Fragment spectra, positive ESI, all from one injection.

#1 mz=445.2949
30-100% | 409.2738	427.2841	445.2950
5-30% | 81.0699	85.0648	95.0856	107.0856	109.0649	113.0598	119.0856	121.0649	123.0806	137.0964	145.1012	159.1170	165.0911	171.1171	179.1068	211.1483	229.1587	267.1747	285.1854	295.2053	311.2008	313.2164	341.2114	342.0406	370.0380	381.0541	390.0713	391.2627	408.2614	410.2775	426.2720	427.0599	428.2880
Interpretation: Composition C27H41O5+; not identified further. Observed at 4.5 min.
Peak formulas, by exact mass: 81.0699: C6H9+; 85.0648: C5H9O+; 95.0856: C7H11+; 107.0856: C8H11+; 109.0649: C7H9O+; 113.0598: C6H9O2+; 119.0856: C9H11+; 121.0649: C8H9O+; 123.0806: C8H11O+; 137.0964: C9H13O+; 145.1012: C11H13+; 159.1170: C12H15+; 165.0911: C10H13O2+; 171.1171: C13H15+; 179.1068: C11H15O2+; 211.1483: C16H19+; 229.1587: C16H21O+; 267.1747: C19H23O+ (loss of C8H18O4); 285.1854: C19H25O2+ (loss of C8H16O3); 295.2053: C21H27O+ (loss of C6H14O4); 311.2008: C21H27O2+ (loss of C6H14O3); 313.2164: C21H29O2+ (loss of C6H12O3); 341.2114: C22H29O3+ (loss of C5H12O2); 391.2627: C27H35O2+ (loss of 3 H2O); 409.2738: C27H37O3+ (loss of 2 H2O); 427.2841: C27H39O4+ (loss of H2O); 445.2950: C27H41O5+ (precursor)

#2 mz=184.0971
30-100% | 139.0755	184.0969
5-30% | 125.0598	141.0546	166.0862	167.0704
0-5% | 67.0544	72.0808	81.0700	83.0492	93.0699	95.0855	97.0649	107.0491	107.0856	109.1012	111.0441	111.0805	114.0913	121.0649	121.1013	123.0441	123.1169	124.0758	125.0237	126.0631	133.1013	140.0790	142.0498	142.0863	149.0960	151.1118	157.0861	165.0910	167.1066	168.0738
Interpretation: Likely formula C9H13NO3 ([M+H]+, ion C9H14NO3+). Observed at 4.6 min.
Chance of each structure for C9H13NO3 [M+H]+: 3-Aipta, CC(=O)C1=C(O)C(C(C)C)NC1=O: 0.15; other: 0.85
Peak formulas, by exact mass: 67.0544: C5H7+ (loss of C4H7NO3); 72.0808: C4H10N+ (loss of C5H4O3); 81.0700: C6H9+ (loss of C3H5NO3); 83.0492: C5H7O+ (loss of C4H7NO2); 93.0699: C7H9+ (loss of C2H5NO3); 97.0649: C6H9O+ (loss of C3H5NO2); 109.1012: C8H13+ (loss of CHNO3); 111.0805: C7H11O+ (loss of C2H3NO2); 121.0649: C8H9O+ (loss of CH5NO2); 123.0441: C7H7O2+ (loss of C2H7NO); 124.0758: C7H10NO+ (loss of C2H4O2); 125.0598: C7H9O2+ (loss of C2H5NO); 139.0755: C8H11O2+ (loss of CH3NO); 141.0546: C7H9O3+ (loss of C2H5N); 142.0498: C6H8NO3+ (loss of C3H6); 142.0863: C7H12NO2+ (loss of C2H2O); 157.0861: C8H13O3+ (loss of HCN); 166.0862: C9H12NO2+ (loss of H2O); 167.0704: C9H11O3+ (loss of NH3); 184.0969: C9H14NO3+ (precursor)

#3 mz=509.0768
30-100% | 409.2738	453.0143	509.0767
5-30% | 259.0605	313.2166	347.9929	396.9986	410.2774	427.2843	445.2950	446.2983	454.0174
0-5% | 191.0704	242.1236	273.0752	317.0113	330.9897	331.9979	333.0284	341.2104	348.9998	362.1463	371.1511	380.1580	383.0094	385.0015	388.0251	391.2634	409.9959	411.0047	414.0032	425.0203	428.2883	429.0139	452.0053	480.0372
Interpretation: Unassigned. Observed at 4.6 min.

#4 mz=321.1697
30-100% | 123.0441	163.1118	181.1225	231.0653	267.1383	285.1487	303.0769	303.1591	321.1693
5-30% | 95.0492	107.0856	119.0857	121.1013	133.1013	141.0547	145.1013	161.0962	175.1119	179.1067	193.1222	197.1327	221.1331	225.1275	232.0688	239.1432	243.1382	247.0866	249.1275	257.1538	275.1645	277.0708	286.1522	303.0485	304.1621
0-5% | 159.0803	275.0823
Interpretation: Likely formula C18H24O5 ([M+H]+, ion C18H25O5+). Observed at 4.6 min.
Chance of each structure for C18H24O5 [M+H]+: CC12CCC3C(CCC4(O)C(O)C(=O)C=CC34O)C1CCC2=O: 0.04; Tricycloalternarene L, CC(CCC(=O)O)C1=CCC2(C)OC3=C(CC12)C(=O)CCC3O: 0.03; Tricycloalternarene a, CC(CCC(=O)O)C1=CCC2(C)OC3=C(CC12)C(=O)C(O)CC3: 0.03; other: 0.90
Peak formulas, by exact mass: 95.0492: C6H7O+; 107.0856: C8H11+; 119.0857: C9H11+; 123.0441: C7H7O2+ (loss of C11H18O3); 133.1013: C10H13+ (loss of C8H12O5); 141.0547: C7H9O3+ (loss of C11H16O2); 145.1013: C11H13+ (loss of C7H12O5); 159.0803: C11H11O+ (loss of C7H14O4); 161.0962: C11H13O+ (loss of C7H12O4); 163.1118: C11H15O+ (loss of C7H10O4); 175.1119: C12H15O+ (loss of C6H10O4); 179.1067: C11H15O2+ (loss of C7H10O3); 181.1225: C11H17O2+ (loss of C7H8O3); 193.1222: C12H17O2+ (loss of C6H8O3); 197.1327: C15H17+ (loss of C3H8O5); 221.1331: C17H17+ (loss of CH8O5); 225.1275: C16H17O+ (loss of C2H8O4); 239.1432: C17H19O+ (loss of CH6O4); 243.1382: C16H19O2+ (loss of C2H6O3); 249.1275: C18H17O+ (loss of H8O4); 257.1538: C17H21O2+ (loss of CH2O2 + H2O); 267.1383: C18H19O2+ (loss of 3 H2O); 275.1645: C17H23O3+ (loss of CH2O2); 285.1487: C18H21O3+ (loss of 2 H2O); 303.1591: C18H23O4+ (loss of H2O); 321.1693: C18H25O5+ (precursor)

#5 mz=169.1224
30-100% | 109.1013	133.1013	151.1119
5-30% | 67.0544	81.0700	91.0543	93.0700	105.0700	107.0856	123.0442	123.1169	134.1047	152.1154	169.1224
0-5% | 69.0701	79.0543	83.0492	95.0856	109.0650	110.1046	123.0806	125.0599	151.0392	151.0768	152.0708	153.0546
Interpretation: Composition C10H17O2+; not identified further. Likely class: Lactones. Observed at 4.6 min.
Peak formulas, by exact mass: 67.0544: C5H7+ (loss of C5H10O2); 79.0543: C6H7+ (loss of C4H10O2); 81.0700: C6H9+ (loss of C4H8O2); 91.0543: C7H7+ (loss of C3H10O2); 93.0700: C7H9+ (loss of C3H8O2); 105.0700: C8H9+ (loss of C2H8O2); 107.0856: C8H11+ (loss of C2H6O2); 109.1013: C8H13+ (loss of C2H4O2); 123.0806: C8H11O+ (loss of C2H6O); 123.1169: C9H15+ (loss of CH2O2); 133.1013: C10H13+ (loss of 2 H2O); 151.1119: C10H15O+ (loss of H2O); 169.1224: C10H17O2+ (precursor)

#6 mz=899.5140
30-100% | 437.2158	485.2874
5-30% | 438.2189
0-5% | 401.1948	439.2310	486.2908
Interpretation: Not annotated. Observed at 4.6 min.

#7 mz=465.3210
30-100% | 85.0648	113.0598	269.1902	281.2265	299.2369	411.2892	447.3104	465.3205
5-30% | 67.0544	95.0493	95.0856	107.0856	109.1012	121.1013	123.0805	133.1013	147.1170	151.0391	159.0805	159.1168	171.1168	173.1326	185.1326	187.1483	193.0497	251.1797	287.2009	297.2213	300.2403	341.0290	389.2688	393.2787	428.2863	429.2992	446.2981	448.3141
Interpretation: Composition C27H45O6+; not identified further. Observed at 4.6 min.
Peak formulas, by exact mass: 67.0544: C5H7+; 85.0648: C5H9O+; 95.0493: C6H7O+; 95.0856: C7H11+; 107.0856: C8H11+; 109.1012: C8H13+; 113.0598: C6H9O2+; 123.0805: C8H11O+; 133.1013: C10H13+; 147.1170: C11H15+; 151.0391: C8H7O3+; 159.0805: C11H11O+; 159.1168: C12H15+; 171.1168: C13H15+; 173.1326: C13H17+; 185.1326: C14H17+; 187.1483: C14H19+; 193.0497: C10H9O4+; 251.1797: C19H23+; 287.2009: C19H27O2+ (loss of C8H18O4); 299.2369: C21H31O+ (loss of C6H14O5); 389.2688: C24H37O4+ (loss of C3H8O2); 393.2787: C27H37O2+ (loss of H8O4); 411.2892: C27H39O3+ (loss of 3 H2O); 429.2992: C27H41O4+ (loss of 2 H2O); 447.3104: C27H43O5+ (loss of H2O); 465.3205: C27H45O6+ (precursor)

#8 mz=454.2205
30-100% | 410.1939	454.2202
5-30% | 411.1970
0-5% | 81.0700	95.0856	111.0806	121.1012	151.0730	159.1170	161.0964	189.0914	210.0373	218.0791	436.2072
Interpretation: Likely formula C24H33NO6 ([M+Na]+, ion C24H33NNaO6+). Observed at 4.6 min.
Peak formulas, by exact mass: 151.0730: C7H12NaO2+; 410.1939: C22H29NNaO5+ (loss of C2H4O); 454.2202: C24H33NNaO6+ (precursor)

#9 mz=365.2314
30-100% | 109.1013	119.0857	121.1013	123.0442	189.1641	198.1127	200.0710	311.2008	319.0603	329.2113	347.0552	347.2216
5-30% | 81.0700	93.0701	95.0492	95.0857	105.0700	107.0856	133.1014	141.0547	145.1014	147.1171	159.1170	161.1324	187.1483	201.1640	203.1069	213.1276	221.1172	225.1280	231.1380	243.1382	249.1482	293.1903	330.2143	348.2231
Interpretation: Likely formula C21H32O5 ([M+H]+, ion C21H33O5+). Observed at 4.7 min.
Peak formulas, by exact mass: 81.0700: C6H9+; 93.0701: C7H9+; 95.0492: C6H7O+; 95.0857: C7H11+; 105.0700: C8H9+; 107.0856: C8H11+; 109.1013: C8H13+; 119.0857: C9H11+; 123.0442: C7H7O2+; 133.1014: C10H13+; 141.0547: C7H9O3+; 145.1014: C11H13+; 147.1171: C11H15+; 159.1170: C12H15+; 161.1324: C12H17+; 187.1483: C14H19+ (loss of C7H14O5); 189.1641: C14H21+ (loss of C7H12O5); 201.1640: C15H21+ (loss of C6H12O5); 203.1069: C13H15O2+ (loss of C8H18O3); 221.1172: C13H17O3+ (loss of C8H16O2); 231.1380: C15H19O2+ (loss of C6H14O3); 249.1482: C15H21O3+ (loss of C6H12O2); 293.1903: C21H25O+ (loss of H8O4); 311.2008: C21H27O2+ (loss of 3 H2O); 329.2113: C21H29O3+ (loss of 2 H2O); 347.2216: C21H31O4+ (loss of H2O)

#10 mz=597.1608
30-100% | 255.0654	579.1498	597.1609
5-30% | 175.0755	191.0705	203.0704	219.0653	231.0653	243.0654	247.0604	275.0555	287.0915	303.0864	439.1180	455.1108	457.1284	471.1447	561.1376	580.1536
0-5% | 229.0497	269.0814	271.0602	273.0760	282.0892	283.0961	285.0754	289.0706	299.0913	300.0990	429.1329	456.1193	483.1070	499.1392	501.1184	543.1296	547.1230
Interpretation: Composition C30H29O13+; not identified further. Observed at 4.7 min.
Peak formulas, by exact mass: 175.0755: C11H11O2+; 191.0705: C11H11O3+; 203.0704: C12H11O3+; 219.0653: C12H11O4+; 229.0497: C13H9O4+; 231.0653: C13H11O4+; 243.0654: C14H11O4+; 247.0604: C13H11O5+; 255.0654: C15H11O4+; 269.0814: C16H13O4+; 271.0602: C15H11O5+; 273.0760: C15H13O5+; 275.0555: C14H11O6+; 283.0961: C17H15O4+; 285.0754: C16H13O5+; 287.0915: C16H15O5+; 289.0706: C15H13O6+; 299.0913: C17H15O5+; 303.0864: C16H15O6+; 429.1329: C26H21O6+ (loss of C4H8O7); 439.1180: C27H19O6+ (loss of C3H10O7); 456.1193: C27H20O7+•; 457.1284: C27H21O7+ (loss of C3H8O6); 471.1447: C28H23O7+ (loss of C2H6O6); 483.1070: C28H19O8+ (loss of C2H10O5); 499.1392: C29H23O8+ (loss of CH6O5); 501.1184: C28H21O9+ (loss of C2H8O4); 543.1296: C30H23O10+ (loss of 3 H2O); 547.1230: C29H23O11+ (loss of CH6O2); 579.1498: C30H27O12+ (loss of H2O); 597.1609: C30H29O13+ (precursor)

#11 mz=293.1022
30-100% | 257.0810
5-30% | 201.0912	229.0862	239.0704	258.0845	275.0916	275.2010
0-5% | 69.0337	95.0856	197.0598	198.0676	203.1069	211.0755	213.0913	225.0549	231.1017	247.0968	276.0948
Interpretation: Level 3: C15H16O6 | [M+H]+ | Altenuene or isomer | COc1cc(O)c2c(c1)C1=CC(O)C(O)CC1(C)OC2=O. (Organoheterocyclic compounds / Benzopyrans). Observed at 4.7 min.
Peak formulas, by exact mass: 197.0598: C13H9O2+ (loss of C2H8O4); 201.0912: C13H13O2+ (loss of C2H4O4); 203.1069: C13H15O2+ (loss of C2H2O4); 211.0755: C14H11O2+ (loss of CH6O4); 213.0913: C14H13O2+ (loss of CH4O4); 225.0549: C14H9O3+ (loss of CH8O3); 229.0862: C14H13O3+ (loss of CH2O2 + H2O); 231.1017: C14H15O3+ (loss of CH2O3); 239.0704: C15H11O3+ (loss of 3 H2O); 247.0968: C14H15O4+ (loss of CH2O2); 257.0810: C15H13O4+ (loss of 2 H2O); 275.0916: C15H15O5+ (loss of H2O)

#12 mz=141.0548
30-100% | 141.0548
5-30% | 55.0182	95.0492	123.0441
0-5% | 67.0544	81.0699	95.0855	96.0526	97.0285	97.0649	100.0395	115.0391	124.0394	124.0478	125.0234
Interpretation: Composition C7H9O3+; not identified further. Observed at 4.7 min.
Peak formulas, by exact mass: 55.0182: C3H3O+ (loss of C4H6O2); 67.0544: C5H7+ (loss of C2H2O3); 95.0492: C6H7O+ (loss of CH2O2); 97.0285: C5H5O2+ (loss of C2H4O); 97.0649: C6H9O+ (loss of CO2); 115.0391: C5H7O3+ (loss of C2H2); 123.0441: C7H7O2+ (loss of H2O); 141.0548: C7H9O3+ (precursor)

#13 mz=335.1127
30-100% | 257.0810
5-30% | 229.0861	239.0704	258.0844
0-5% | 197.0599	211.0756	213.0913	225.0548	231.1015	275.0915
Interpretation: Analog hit: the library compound | COC(=O)CC1C=C2C(=O)c3cccc(O)c3C(=O)C2C(C)O1 | [M+H]+ | delta +18.0106 | +H2O. Ion formula C17H19O7+. The scaffold is a hypothesis. Observed at 4.7 min.
Peak formulas, by exact mass: 197.0599: C13H9O2+ (loss of C4H10O5); 211.0756: C14H11O2+ (loss of C3H8O5); 213.0913: C14H13O2+ (loss of C3H6O5); 225.0548: C14H9O3+ (loss of C3H10O4); 229.0861: C14H13O3+ (loss of C3H6O4); 239.0704: C15H11O3+ (loss of C2H8O4); 257.0810: C15H13O4+ (loss of C2H6O3); 275.0915: C15H15O5+ (loss of C2H4O2)

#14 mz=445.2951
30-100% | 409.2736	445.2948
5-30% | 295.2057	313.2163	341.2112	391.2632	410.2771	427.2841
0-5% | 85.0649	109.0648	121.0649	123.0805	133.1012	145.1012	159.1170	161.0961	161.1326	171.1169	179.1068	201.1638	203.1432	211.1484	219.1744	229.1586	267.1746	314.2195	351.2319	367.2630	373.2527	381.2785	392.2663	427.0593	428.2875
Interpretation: Composition C27H41O5+; not identified further. Observed at 4.7 min.
Peak formulas, by exact mass: 219.1744: C15H23O+; 295.2057: C21H27O+ (loss of C6H14O4); 313.2163: C21H29O2+ (loss of C6H12O3); 341.2112: C22H29O3+ (loss of C5H12O2); 391.2632: C27H35O2+ (loss of 3 H2O); 409.2736: C27H37O3+ (loss of 2 H2O); 427.2841: C27H39O4+ (loss of H2O); 445.2948: C27H41O5+ (precursor)

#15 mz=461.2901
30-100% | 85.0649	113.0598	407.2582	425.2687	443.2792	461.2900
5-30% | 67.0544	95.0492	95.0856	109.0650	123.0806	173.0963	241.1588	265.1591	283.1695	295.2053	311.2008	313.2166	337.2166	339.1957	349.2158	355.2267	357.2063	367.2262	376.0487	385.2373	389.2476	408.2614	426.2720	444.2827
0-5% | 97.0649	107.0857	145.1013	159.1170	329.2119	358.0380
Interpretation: Composition C27H41O6+; not identified further. Observed at 4.7 min.
Peak formulas, by exact mass: 67.0544: C5H7+; 85.0649: C5H9O+; 95.0492: C6H7O+; 95.0856: C7H11+; 97.0649: C6H9O+; 107.0857: C8H11+; 109.0650: C7H9O+; 113.0598: C6H9O2+; 123.0806: C8H11O+; 145.1013: C11H13+; 159.1170: C12H15+; 173.0963: C12H13O+; 241.1588: C17H21O+; 283.1695: C19H23O2+ (loss of C8H18O4); 295.2053: C21H27O+ (loss of C6H14O5); 311.2008: C21H27O2+ (loss of C6H14O4); 313.2166: C21H29O2+ (loss of C6H12O4); 329.2119: C21H29O3+ (loss of C6H12O3); 349.2158: C24H29O2+ (loss of C3H12O4); 355.2267: C23H31O3+ (loss of C4H10O3); 357.2063: C22H29O4+ (loss of C5H12O2); 367.2262: C24H31O3+ (loss of C3H10O3); 385.2373: C24H33O4+ (loss of C3H8O2); 389.2476: C27H33O2+ (loss of H8O4); 407.2582: C27H35O3+ (loss of 3 H2O); 425.2687: C27H37O4+ (loss of 2 H2O); 443.2792: C27H39O5+ (loss of H2O); 461.2900: C27H41O6+ (precursor)

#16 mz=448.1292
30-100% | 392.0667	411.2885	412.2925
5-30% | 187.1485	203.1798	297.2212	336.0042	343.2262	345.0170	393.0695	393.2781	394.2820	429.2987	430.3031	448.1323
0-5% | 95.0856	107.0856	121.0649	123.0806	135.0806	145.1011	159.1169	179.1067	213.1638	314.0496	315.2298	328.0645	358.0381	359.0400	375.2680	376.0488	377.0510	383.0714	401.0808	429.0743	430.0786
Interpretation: No annotation. Observed at 4.7 min.

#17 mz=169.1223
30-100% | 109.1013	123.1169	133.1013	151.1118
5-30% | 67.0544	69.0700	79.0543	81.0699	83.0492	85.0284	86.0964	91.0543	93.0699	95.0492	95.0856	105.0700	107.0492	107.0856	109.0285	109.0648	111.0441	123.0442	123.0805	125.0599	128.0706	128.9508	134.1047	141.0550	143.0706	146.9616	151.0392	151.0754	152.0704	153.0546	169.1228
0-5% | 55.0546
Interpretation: Composition C10H17O2+; not identified further. Likely class: Lactones. Observed at 4.8 min.
Peak formulas, by exact mass: 55.0546: C4H7+ (loss of C6H10O2); 67.0544: C5H7+ (loss of C5H10O2); 69.0700: C5H9+ (loss of C5H8O2); 79.0543: C6H7+ (loss of C4H10O2); 81.0699: C6H9+ (loss of C4H8O2); 83.0492: C5H7O+ (loss of C5H10O); 85.0284: C4H5O2+ (loss of C6H12); 91.0543: C7H7+ (loss of C3H10O2); 93.0699: C7H9+ (loss of C3H8O2); 95.0492: C6H7O+ (loss of C4H10O); 95.0856: C7H11+ (loss of C3H6O2); 105.0700: C8H9+ (loss of C2H8O2); 107.0492: C7H7O+ (loss of C3H10O); 107.0856: C8H11+ (loss of C2H6O2); 109.0648: C7H9O+ (loss of C3H8O); 109.1013: C8H13+ (loss of C2H4O2); 111.0441: C6H7O2+ (loss of C4H10); 123.0805: C8H11O+ (loss of C2H6O); 123.1169: C9H15+ (loss of CH2O2); 125.0599: C7H9O2+ (loss of C3H8); 133.1013: C10H13+ (loss of 2 H2O); 151.1118: C10H15O+ (loss of H2O); 169.1228: C10H17O2+ (precursor)

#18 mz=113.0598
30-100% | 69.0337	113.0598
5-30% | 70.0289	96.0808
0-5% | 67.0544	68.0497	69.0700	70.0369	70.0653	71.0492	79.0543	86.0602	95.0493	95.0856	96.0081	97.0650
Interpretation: Composition C6H9O2+; not identified further. Observed at 4.8 min.
Chance of each structure for C6H10O3 [M+H-H2O]+: (Hydroxyethyl)methacrylate, C=C(C)C(=O)OCCO: 0.39; other: 0.61
Peak formulas, by exact mass: 67.0544: C5H7+ (loss of CH2O2); 69.0337: C4H5O+ (loss of C2H4O); 69.0700: C5H9+ (loss of CO2); 95.0493: C6H7O+ (loss of H2O); 113.0598: C6H9O2+ (precursor)

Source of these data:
Source: Alternaria
Mass spectrometer: Q Exactive
Sample metadata: method: C18 reverse phase, positive ESI, Q Exactive; material: fungal culture extract; extract: ethyl acetate; time: 3 weeks
Project: Chemical and Genetic Fungal Diversity
